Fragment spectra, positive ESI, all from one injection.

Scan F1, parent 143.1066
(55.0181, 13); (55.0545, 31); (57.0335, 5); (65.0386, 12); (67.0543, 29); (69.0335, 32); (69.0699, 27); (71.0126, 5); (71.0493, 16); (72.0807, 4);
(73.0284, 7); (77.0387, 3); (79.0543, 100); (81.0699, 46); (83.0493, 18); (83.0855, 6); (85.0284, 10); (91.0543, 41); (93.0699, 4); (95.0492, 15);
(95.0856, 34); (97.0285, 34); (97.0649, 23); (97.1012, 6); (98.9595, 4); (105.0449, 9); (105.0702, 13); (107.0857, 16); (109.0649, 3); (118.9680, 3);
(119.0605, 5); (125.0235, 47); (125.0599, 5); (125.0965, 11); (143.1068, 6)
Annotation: Likely formula C8H14O2 ([M+H]+, ion C8H15O2+). Confidence 0.94. RT = 174 s Energy setting: 60.
Peaks:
  55.0181: C3H3O+ loss of C5H12O
  55.0545: C4H7+ loss of C4H8O2
  57.0335: C3H5O+ loss of C5H10O
  65.0386: C5H5+ loss of C3H10O2
  67.0543: C5H7+ loss of C3H8O2
  69.0335: C4H5O+ loss of C4H10O
  69.0699: C5H9+ loss of C3H6O2
  71.0126: C3H3O2+ loss of C5H12
  71.0493: C4H7O+ loss of C4H8O
  73.0284: C3H5O2+ loss of C5H10
  79.0543: C6H7+ loss of C2H8O2
  81.0699: C6H9+ loss of C2H6O2
  83.0493: C5H7O+ loss of C3H8O
  83.0855: C6H11+ loss of C2H4O2
  85.0284: C4H5O2+ loss of C4H10
  91.0543: C7H7+ loss of CH8O2
  95.0492: C6H7O+ loss of C2H8O
  95.0856: C7H11+ loss of CH4O2
  97.0649: C6H9O+ loss of C2H6O
  97.1012: C7H13+ loss of CH2O2
  107.0857: C8H11+ loss of 2 H2O
  125.0965: C8H13O+ loss of H2O
  143.1068: precursor

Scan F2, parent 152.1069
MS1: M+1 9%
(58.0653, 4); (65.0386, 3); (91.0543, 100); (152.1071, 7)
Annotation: Composition C9H14NO+; not identified further. Likely class: Benzene and substituted derivatives. Confidence 0.99. RT = 161 s Energy setting: 60.
Peaks:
  91.0543: C7H7+ loss of C2H7NO
  152.1071: precursor

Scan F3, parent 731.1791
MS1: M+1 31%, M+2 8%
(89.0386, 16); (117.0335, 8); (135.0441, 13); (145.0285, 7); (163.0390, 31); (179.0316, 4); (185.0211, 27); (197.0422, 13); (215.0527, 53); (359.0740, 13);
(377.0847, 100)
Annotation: Composition C32H36NaO18+; not identified further. Likely class: Organooxygen compounds. Confidence 0.98. RT = 176 s Energy setting: 60.
Peaks:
  89.0386: C7H5+
  117.0335: C8H5O+
  135.0441: C8H7O2+
  145.0285: C9H5O2+
  163.0390: C9H7O3+
  185.0211: C9H6NaO3+
  197.0422: C7H10NaO5+
  215.0527: C7H12NaO6+
  359.0740: C16H16NaO8+
  377.0847: C16H18NaO9+

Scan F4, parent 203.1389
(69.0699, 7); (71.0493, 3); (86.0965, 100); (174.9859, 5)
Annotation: Composition C9H19N2O3+; not identified further. Confidence 0.97. RT = 74 s Energy setting: 60.
Chance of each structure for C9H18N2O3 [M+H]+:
  Leu-ala, CC(C)CC(N)C(=O)NC(C)C(=O)O 0.23
  H-ile-ala-oh, CCC(C)C(N)C(=O)NC(C)C(=O)O 0.04
  Ala-Ile, CCC(C)C(NC(=O)C(C)N)C(=O)O 0.03
  other 0.70
Peaks:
  69.0699: C5H9+
  86.0965: C5H12N+

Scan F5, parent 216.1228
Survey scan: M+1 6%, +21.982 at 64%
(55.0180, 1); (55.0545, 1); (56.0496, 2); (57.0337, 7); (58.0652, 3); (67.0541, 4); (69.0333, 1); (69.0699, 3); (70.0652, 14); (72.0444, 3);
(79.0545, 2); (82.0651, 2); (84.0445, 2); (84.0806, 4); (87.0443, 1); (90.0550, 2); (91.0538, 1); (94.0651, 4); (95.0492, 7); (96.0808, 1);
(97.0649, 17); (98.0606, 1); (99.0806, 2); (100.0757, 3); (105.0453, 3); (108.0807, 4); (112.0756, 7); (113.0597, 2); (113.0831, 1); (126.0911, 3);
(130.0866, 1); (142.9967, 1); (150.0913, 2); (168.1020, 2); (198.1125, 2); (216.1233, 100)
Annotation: Likely formula C10H17NO4 ([M+H]+, ion C10H18NO4+). Confidence 0.71. RT = 175 s Energy setting: 60.
Peaks:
  55.0180: C3H3O+
  55.0545: C4H7+
  56.0496: C3H6N+
  57.0337: C3H5O+
  58.0652: C3H8N+
  67.0541: C5H7+
  69.0333: C4H5O+
  69.0699: C5H9+
  70.0652: C4H8N+
  72.0444: C3H6NO+
  79.0545: C6H7+
  82.0651: C5H8N+
  84.0445: C4H6NO+
  84.0806: C5H10N+
  87.0443: C4H7O2+
  90.0550: C3H8NO2+
  91.0538: C7H7+
  94.0651: C6H8N+
  95.0492: C6H7O+
  96.0808: C6H10N+
  97.0649: C6H9O+
  98.0606: C5H8NO+
  99.0806: C6H11O+
  100.0757: C5H10NO+
  108.0807: C7H10N+
  112.0756: C6H10NO+
  113.0597: C6H9O2+
  126.0911: C7H12NO+ loss of C3H6O3
  130.0866: C6H12NO2+ loss of C4H6O2
  150.0913: C9H12NO+ loss of CH6O3
  168.1020: C9H14NO2+ loss of CH4O2
  198.1125: C10H16NO3+ loss of H2O
  216.1233: precursor

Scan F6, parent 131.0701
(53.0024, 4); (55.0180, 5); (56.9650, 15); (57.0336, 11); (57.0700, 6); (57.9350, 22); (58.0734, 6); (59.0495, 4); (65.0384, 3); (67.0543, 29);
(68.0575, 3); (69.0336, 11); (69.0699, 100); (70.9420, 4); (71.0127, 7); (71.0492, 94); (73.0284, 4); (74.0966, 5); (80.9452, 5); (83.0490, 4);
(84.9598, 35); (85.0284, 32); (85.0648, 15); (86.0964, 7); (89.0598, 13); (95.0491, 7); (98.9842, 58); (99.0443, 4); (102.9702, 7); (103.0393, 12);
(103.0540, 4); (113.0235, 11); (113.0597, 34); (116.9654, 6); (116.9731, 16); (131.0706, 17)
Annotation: Likely formula C6H10O3 ([M+H]+, ion C6H11O3+). Confidence 0.97. RT = 69 s Energy setting: 60.
Chance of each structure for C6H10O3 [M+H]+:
  Mevalolactone, CC1(O)CCOC(=O)C1 0.27
  3,4,5,6-Tetrahydro-4-hydroxy-6-methyl-2H-pyran-2-one, CC1CC(O)CC(=O)O1 0.14
  6-hydroxy-4-methyloxan-2-one, CC1CC(=O)OC(O)C1 0.05
  5-hydroxy-6-methyloxan-2-one, CC1OC(=O)CCC1O 0.03
  other 0.51
Peaks:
  53.0024: C3HO+ loss of C3H10O2
  55.0180: C3H3O+ loss of C3H8O2
  57.0336: C3H5O+ loss of C3H6O2
  57.0700: C4H9+ loss of C2H2O3
  59.0495: C3H7O+ loss of C3H4O2
  67.0543: C5H7+ loss of CH2O2 + H2O
  69.0336: C4H5O+ loss of C2H6O2
  69.0699: C5H9+ loss of CH2O3
  71.0127: C3H3O2+ loss of C3H8O
  71.0492: C4H7O+ loss of C2H4O2
  73.0284: C3H5O2+ loss of C3H6O
  83.0490: C5H7O+ loss of CH4O2
  85.0284: C4H5O2+ loss of C2H6O
  85.0648: C5H9O+ loss of CH2O2
  89.0598: C4H9O2+ loss of C2H2O
  95.0491: C6H7O+ loss of 2 H2O
  103.0393: C4H7O3+ loss of C2H4
  113.0597: C6H9O2+ loss of H2O
  131.0706: precursor

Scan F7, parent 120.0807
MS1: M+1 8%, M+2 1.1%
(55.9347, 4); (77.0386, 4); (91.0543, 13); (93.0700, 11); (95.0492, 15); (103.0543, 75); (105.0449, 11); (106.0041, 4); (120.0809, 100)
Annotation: Composition C8H10N+; not identified further. May be an in-source fragment. Confidence 1.00. RT = 116 s Energy setting: 60.
Peaks:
  77.0386: C6H5+ loss of C2H5N
  91.0543: C7H7+ loss of CH3N
  93.0700: C7H9+ loss of HCN
  103.0543: C8H7+ loss of NH3
  120.0809: precursor

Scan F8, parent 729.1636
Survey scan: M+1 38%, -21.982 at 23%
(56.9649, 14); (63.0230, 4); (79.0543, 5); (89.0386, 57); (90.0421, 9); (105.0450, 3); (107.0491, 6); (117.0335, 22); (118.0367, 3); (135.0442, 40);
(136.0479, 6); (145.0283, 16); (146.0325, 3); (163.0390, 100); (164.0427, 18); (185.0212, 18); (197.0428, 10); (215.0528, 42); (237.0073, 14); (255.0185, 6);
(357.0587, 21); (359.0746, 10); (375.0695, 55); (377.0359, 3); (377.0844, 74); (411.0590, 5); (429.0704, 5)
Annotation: Likely formula C32H34O18 ([M+Na]+, ion C32H34NaO18+). Likely class: Organooxygen compounds. Confidence 0.94. RT = 172 s Energy setting: 60.
Peaks:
  79.0543: C6H7+
  89.0386: C7H5+
  107.0491: C7H7O+
  117.0335: C8H5O+
  135.0442: C8H7O2+
  145.0283: C9H5O2+
  163.0390: C9H7O3+
  185.0212: C9H6NaO3+
  197.0428: C7H10NaO5+
  215.0528: C7H12NaO6+
  357.0587: C16H14NaO8+
  359.0746: C16H16NaO8+
  375.0695: C16H16NaO9+
  377.0844: C16H18NaO9+

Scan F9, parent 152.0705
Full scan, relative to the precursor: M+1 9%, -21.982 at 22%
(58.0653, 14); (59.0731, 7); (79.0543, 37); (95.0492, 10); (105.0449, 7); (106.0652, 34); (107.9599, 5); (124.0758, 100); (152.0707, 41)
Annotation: Composition C8H10NO2+; not identified further. Confidence 1.00. RT = 71 s Energy setting: 60.
Peaks:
  79.0543: C6H7+ loss of C2H3NO2
  95.0492: C6H7O+ loss of C2H3NO
  106.0652: C7H8N+ loss of CH2O2
  124.0758: C7H10NO+ loss of CO
  152.0707: precursor

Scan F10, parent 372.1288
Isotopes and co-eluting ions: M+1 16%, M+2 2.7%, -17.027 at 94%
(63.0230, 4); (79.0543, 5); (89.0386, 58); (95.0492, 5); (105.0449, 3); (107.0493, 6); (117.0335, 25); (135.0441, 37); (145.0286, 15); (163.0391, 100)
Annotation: Likely formula C16H18O9 ([M+NH4]+, ion C16H22NO9+). Confidence 0.95. RT = 163 s Energy setting: 60.
Chance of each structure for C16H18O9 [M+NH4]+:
  Chlorogenic Acid, O=C(C=Cc1ccc(O)c(O)c1)OC1CC(O)(C(=O)O)CC(O)C1O 0.10
  other 0.90
Peaks:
  79.0543: C6H7+
  89.0386: C7H5+
  95.0492: C6H7O+
  107.0493: C7H7O+
  117.0335: C8H5O+
  135.0441: C8H7O2+
  145.0286: C9H5O2+
  163.0391: C9H7O3+

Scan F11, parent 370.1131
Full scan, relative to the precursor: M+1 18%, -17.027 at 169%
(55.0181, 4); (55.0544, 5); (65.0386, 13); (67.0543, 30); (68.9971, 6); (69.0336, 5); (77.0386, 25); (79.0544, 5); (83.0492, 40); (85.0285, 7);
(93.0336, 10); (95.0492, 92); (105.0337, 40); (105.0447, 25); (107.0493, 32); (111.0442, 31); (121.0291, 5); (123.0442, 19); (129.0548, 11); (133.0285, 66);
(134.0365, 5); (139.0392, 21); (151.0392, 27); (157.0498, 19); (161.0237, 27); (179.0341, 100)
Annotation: Composition C16H20NO9+; not identified further. Confidence 0.99. RT = 166 s Energy setting: 60.
Peaks:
  55.0181: C3H3O+
  55.0544: C4H7+
  65.0386: C5H5+
  67.0543: C5H7+
  68.9971: C3HO2+
  69.0336: C4H5O+
  77.0386: C6H5+
  79.0544: C6H7+
  83.0492: C5H7O+
  85.0285: C4H5O2+
  93.0336: C6H5O+
  95.0492: C6H7O+
  105.0337: C7H5O+
  107.0493: C7H7O+
  111.0442: C6H7O2+
  121.0291: C7H5O2+
  123.0442: C7H7O2+
  129.0548: C6H9O3+
  133.0285: C8H5O2+
  139.0392: C7H7O3+
  151.0392: C8H7O3+
  157.0498: C7H9O4+
  161.0237: C9H5O3+
  179.0341: C9H7O4+

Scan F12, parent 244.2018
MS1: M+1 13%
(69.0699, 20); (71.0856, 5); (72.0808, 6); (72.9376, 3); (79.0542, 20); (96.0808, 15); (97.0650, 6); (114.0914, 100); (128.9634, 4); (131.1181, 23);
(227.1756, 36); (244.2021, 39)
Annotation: Composition C12H26N3O2+; not identified further. Confidence 1.00. RT = 106 s Energy setting: 60.
Peaks:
  69.0699: C5H9+
  71.0856: C5H11+
  72.0808: C4H10N+
  79.0542: C6H7+
  96.0808: C6H10N+
  97.0650: C6H9O+
  114.0914: C6H12NO+
  131.1181: C6H15N2O+
  227.1756: C12H23N2O2+ loss of NH3
  244.2021: precursor

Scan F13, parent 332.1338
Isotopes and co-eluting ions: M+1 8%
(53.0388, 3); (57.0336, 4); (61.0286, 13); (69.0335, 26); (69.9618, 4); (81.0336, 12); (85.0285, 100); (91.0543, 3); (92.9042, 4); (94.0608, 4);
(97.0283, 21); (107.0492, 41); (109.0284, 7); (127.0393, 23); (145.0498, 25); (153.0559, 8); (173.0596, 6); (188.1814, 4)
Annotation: Composition C14H22NO8+; not identified further. Likely class: Organooxygen compounds. Confidence 1.00. RT = 175 s Energy setting: 60.
Peaks:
  61.0286: C2H5O2+
  69.0335: C4H5O+
  81.0336: C5H5O+
  85.0285: C4H5O2+
  97.0283: C5H5O2+
  107.0492: C7H7O+
  109.0284: C6H5O2+
  127.0393: C6H7O3+
  145.0498: C6H9O4+
  173.0596: C11H9O2+

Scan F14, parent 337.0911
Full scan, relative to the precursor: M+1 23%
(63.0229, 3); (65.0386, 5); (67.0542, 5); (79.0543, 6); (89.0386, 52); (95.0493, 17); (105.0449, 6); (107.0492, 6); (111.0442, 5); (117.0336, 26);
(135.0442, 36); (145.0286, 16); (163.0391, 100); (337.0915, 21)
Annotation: Likely formula C16H16O8 ([M+H]+, ion C16H17O8+). Likely class: Cinnamic acids and derivatives. Confidence 0.77. RT = 175 s Energy setting: 60.
Chance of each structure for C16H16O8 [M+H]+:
  Dactylifric acid, O=C(C=Cc1ccc(O)c(O)c1)OC1C=C(C(=O)O)CC(O)C1O 0.14
  3-Caffeoylquinic acid lactone, O=C(C=Cc1ccc(O)c(O)c1)OC1CC2(O)CC(OC2=O)C1O 0.09
  4-o-caffeoylshikimic acid, O=C(C=Cc1ccc(O)c(O)c1)OC1C(O)C=C(C(=O)O)CC1O 0.07
  O=C(C=Cc1ccc(O)c(O)c1)OC12CC(O)C(O)C(C1)OC2=O 0.05
  other 0.65
Peaks:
  65.0386: C5H5+
  67.0542: C5H7+
  79.0543: C6H7+
  89.0386: C7H5+
  95.0493: C6H7O+
  107.0492: C7H7O+
  111.0442: C6H7O2+
  117.0336: C8H5O+
  135.0442: C8H7O2+
  145.0286: C9H5O2+
  163.0391: C9H7O3+
  337.0915: precursor

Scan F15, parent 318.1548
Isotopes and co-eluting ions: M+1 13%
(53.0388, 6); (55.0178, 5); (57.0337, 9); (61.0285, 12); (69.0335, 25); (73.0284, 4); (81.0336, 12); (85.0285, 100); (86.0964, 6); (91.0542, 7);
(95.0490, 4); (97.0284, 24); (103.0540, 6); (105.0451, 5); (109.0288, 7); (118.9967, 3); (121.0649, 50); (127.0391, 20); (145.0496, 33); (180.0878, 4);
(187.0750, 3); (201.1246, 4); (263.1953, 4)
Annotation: Composition C14H24NO7+; not identified further. Likely class: Organooxygen compounds. Confidence 1.00. RT = 173 s Energy setting: 60.
Peaks:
  53.0388: C4H5+
  55.0178: C3H3O+
  57.0337: C3H5O+
  61.0285: C2H5O2+
  69.0335: C4H5O+
  81.0336: C5H5O+
  85.0285: C4H5O2+
  91.0542: C7H7+
  95.0490: C6H7O+
  97.0284: C5H5O2+
  103.0540: C8H7+
  109.0288: C6H5O2+
  121.0649: C8H9O+
  127.0391: C6H7O3+
  145.0496: C6H9O4+

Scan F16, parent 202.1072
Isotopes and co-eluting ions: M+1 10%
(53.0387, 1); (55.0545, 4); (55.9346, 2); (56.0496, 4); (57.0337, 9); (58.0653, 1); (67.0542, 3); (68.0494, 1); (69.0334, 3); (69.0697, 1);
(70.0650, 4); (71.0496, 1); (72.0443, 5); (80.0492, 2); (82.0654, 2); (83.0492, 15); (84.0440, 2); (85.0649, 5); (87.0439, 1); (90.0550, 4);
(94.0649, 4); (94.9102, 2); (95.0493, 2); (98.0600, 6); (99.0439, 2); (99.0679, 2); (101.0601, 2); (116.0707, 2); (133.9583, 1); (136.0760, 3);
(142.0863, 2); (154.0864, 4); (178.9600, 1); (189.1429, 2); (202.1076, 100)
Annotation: Composition C9H16NO4+; not identified further. Confidence 0.98. RT = 78 s Energy setting: 60.
Peaks:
  53.0387: C4H5+
  55.0545: C4H7+
  56.0496: C3H6N+
  57.0337: C3H5O+
  58.0653: C3H8N+
  67.0542: C5H7+
  68.0494: C4H6N+
  69.0334: C4H5O+
  69.0697: C5H9+
  70.0650: C4H8N+
  71.0496: C4H7O+
  72.0443: C3H6NO+
  80.0492: C5H6N+
  82.0654: C5H8N+
  83.0492: C5H7O+
  84.0440: C4H6NO+
  85.0649: C5H9O+
  87.0439: C4H7O2+
  90.0550: C3H8NO2+
  94.0649: C6H8N+
  95.0493: C6H7O+
  98.0600: C5H8NO+
  99.0439: C5H7O2+
  101.0601: C5H9O2+
  116.0707: C5H10NO2+ loss of C4H6O2
  136.0760: C8H10NO+ loss of CH6O3
  142.0863: C7H12NO2+ loss of C2H4O2
  154.0864: C8H12NO2+ loss of CH4O2
  202.1076: precursor

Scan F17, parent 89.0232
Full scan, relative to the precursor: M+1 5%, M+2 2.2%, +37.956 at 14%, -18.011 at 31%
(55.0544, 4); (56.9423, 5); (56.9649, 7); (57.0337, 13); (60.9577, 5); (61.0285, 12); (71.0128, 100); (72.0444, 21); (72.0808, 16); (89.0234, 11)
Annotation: Likely formula C3H4O3 ([M+H]+, ion C3H5O3+). Confidence 0.98. RT = 146 s Energy setting: 60.
Chance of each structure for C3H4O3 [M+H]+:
  Pyruvic acid, CC(=O)C(=O)O 0.15
  3-Oxopropanoic acid, O=CCC(=O)O 0.15
  Glucic acid, O=CC(O)C=O 0.05
  other 0.65
Peaks:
  61.0285: C2H5O2+ loss of CO
  71.0128: C3H3O2+ loss of H2O
  89.0234: precursor

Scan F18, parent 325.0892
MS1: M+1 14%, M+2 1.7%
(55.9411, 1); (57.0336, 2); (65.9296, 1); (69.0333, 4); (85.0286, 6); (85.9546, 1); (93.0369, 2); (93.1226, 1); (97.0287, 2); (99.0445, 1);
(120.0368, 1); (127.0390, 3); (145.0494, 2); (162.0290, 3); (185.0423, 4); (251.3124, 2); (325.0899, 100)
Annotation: Likely formula C13H18O8 ([M+Na]+, ion C13H18NaO8+). Confidence 0.91. RT = 86 s Energy setting: 60.
Peaks:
  57.0336: C3H5O+
  69.0333: C4H5O+
  85.0286: C4H5O2+
  97.0287: C5H5O2+
  99.0445: C5H7O2+
  127.0390: C6H7O3+
  145.0494: C6H9O4+
  162.0290: C7H7NaO3+•
  185.0423: C6H10NaO5+
  325.0899: precursor

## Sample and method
Sample origin: Cormus domestica
Mass spectrometer: Thermo Q Exactive Orbitrap
Study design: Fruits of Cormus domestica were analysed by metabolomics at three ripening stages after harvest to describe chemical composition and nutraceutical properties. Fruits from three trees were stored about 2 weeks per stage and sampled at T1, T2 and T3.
Time: T1 (harvest ripening stage 1)
Material: fruit
Method: positive mode, data-dependent top5 MS2
Extract: ethanol:water 4:1
This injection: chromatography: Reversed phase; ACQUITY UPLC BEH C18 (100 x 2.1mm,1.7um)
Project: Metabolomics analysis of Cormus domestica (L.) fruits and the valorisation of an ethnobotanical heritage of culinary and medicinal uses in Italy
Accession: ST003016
